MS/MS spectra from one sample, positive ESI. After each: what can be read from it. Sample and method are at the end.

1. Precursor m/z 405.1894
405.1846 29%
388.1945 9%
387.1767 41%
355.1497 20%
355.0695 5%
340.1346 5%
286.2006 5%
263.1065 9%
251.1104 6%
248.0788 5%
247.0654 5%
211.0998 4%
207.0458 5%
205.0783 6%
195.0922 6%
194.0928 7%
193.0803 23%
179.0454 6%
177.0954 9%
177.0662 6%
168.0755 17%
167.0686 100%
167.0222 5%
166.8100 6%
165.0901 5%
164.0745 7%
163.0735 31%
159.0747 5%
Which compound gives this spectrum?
Ion formula C22H29O7+; adduct and structure open. Confidence 0.91. Eluted at 3.0 min.
Fragment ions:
- 165.0901 = C10H13O2+
- 167.0686 = C9H11O3+
- 251.1104 = C10H19O7+ (loss of C12H10)
- 387.1767 = C22H27O6+ (loss of H2O)

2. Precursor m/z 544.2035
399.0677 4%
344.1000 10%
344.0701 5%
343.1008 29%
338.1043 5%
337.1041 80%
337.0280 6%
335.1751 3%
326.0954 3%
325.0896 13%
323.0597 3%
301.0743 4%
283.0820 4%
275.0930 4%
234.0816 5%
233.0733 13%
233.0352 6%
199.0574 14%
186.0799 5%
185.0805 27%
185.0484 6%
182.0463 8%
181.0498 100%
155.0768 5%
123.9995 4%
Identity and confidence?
Ion formula C24H34NO13+; adduct and structure open. Class: Tannins. Confidence 0.97. Eluted at 3.3 min.
Fragment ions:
- 181.0498 = C9H9O4+
- 182.0463 = C8H8NO4+
- 185.0805 = C9H13O4+
- 283.0820 = C13H15O7+
- 325.0896 = C15H17O8+
- 343.1008 = C15H19O9+
- 344.1000 = C14H18NO9+

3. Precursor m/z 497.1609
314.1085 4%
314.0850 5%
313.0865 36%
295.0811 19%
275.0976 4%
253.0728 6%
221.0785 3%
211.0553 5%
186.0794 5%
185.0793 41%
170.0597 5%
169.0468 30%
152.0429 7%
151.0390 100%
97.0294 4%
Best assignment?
Likely formula C23H28O12 ([M+H]+, ion C23H29O12+). Class: Tannins. Confidence 0.96. Eluted at 3.3 min.
Fragment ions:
- 151.0390 = C8H7O3+
- 185.0793 = C9H13O4+
- 253.0728 = C12H13O6+
- 275.0976 = C8H19O10+
- 295.0811 = C14H15O7+
Ranked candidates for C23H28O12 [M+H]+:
- COc1cc(C(=O)OCC2OC(Oc3cc(OC)c(OC)c(OC)c3)C(O)C(O)C2O)ccc1O 44%
- something else 56%

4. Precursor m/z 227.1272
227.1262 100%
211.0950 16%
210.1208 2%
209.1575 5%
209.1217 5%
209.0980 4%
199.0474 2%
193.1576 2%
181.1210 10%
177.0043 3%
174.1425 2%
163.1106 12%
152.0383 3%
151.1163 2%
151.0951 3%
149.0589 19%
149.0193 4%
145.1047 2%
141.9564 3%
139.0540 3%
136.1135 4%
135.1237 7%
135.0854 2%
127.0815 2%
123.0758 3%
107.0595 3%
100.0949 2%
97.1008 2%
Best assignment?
Ion formula C12H19O4+; adduct and structure open. Confidence 0.96. Eluted at 3.7 min.
Fragment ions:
- 97.1008 = C7H13+ (loss of C5H6O4)
- 139.0540 = C11H7+ (loss of CH12O4)
- 149.0589 = C9H9O2+ (loss of C3H10O2)
- 151.0951 = C6H15O4+ (loss of C6H4)
- 163.1106 = C11H15O+ (loss of CH2O2 + H2O)
- 181.1210 = C11H17O2+ (loss of CH2O2)
- 211.0950 = C11H15O4+ (loss of CH4)
- 227.1262 = C12H19O4+ precursor

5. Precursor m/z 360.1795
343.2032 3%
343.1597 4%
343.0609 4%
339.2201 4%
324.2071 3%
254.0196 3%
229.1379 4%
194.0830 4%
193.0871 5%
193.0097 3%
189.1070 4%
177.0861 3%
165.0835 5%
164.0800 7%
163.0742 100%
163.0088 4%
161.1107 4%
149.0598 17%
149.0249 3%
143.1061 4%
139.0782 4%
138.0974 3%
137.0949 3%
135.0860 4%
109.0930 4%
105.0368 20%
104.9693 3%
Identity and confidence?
Ion formula C20H26NO5+; adduct and structure open. Confidence 0.97. Eluted at 4.5 min.
Fragment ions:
- 149.0598 = C9H9O2+
- 163.0742 = C10H11O2+ (loss of C10H15NO3)
- 193.0871 = C11H13O3+ (loss of C9H13NO2)
- 194.0830 = C10H12NO3+ (loss of C10H14O2)

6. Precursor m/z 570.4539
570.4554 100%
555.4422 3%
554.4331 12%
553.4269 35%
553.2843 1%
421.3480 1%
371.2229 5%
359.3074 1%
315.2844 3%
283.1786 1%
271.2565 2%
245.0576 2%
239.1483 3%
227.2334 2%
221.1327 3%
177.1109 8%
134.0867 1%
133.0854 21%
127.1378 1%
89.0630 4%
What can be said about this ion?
Likely formula C29H60O9 ([M+NH4]+, ion C29H64NO9+). Class: Organooxygen compounds. Confidence 0.92. Eluted at 6.6 min.
Fragment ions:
- 133.0854 = C6H13O3+
- 177.1109 = C8H17O4+
- 221.1327 = C17H17+
- 239.1483 = C10H23O6+
- 553.4269 = C29H61O9+ (loss of NH3)
- 570.4554 = C29H64NO9+ precursor
Ranked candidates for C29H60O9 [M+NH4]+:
- CCCCCCCCCCCCCOCCOCCOCCOCCOCCOCCOCCOCCO 33%
- CC(C)CCCCCCCCCCOCCOCCOCCOCCOCCOCCOCCOCCO 7%
- something else 60%

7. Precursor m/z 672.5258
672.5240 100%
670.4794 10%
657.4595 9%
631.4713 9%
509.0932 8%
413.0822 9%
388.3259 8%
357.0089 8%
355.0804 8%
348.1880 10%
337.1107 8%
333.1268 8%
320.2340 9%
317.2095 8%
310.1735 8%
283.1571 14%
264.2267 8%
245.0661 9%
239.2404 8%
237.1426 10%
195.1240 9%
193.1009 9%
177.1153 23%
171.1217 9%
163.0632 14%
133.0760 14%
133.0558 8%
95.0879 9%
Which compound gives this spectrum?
No annotation. Eluted at 7.2 min.

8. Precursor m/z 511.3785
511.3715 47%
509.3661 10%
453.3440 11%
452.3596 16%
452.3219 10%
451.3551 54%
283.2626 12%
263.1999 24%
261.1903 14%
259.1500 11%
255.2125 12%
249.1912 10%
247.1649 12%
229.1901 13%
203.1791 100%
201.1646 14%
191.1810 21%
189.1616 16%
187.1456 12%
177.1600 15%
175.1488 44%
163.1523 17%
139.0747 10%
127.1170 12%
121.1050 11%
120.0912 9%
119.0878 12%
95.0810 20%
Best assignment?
Ion formula C33H51O4+; adduct and structure open. Class: Prenol lipids. Confidence 0.93. Eluted at 8.0 min.
Fragment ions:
- 139.0747 = C8H11O2+
- 175.1488 = C13H19+
- 191.1810 = C14H23+
- 201.1646 = C15H21+
- 203.1791 = C15H23+
- 255.2125 = C19H27+
- 259.1500 = C20H19+
- 263.1999 = C17H27O2+
- 283.2626 = C18H35O2+
- 451.3551 = C31H47O2+ (loss of C2H4O2)
Ranked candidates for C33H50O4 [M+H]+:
- C=CC(=O)OC1CCC2(C)C(CCC3(C)C2CC=C2C4CC(C)(C)CCC4(C(=O)O)CCC23C)C1(C)C 18%
- something else 82%

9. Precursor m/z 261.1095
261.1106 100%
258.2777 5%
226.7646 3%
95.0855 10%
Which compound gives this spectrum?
Likely formula C13H18O4 ([M+Na]+, ion C13H18NaO4+). Class: Benzene and substituted derivatives. Another ion of the same compound would help confirm this. Confidence 0.91. Eluted at 8.3 min.
Fragment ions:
- 95.0855 = C7H11+ (loss of C6H7NaO4)
- 261.1106 = C13H18NaO4+ precursor

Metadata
Organism or sample type: Homo sapiens
MS platform: maXis
Treatment: decomposition of donor body outdoors
Clinical group: deceased
Extract: 80% methanol
Method: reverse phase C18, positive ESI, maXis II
Material: skin swab
Data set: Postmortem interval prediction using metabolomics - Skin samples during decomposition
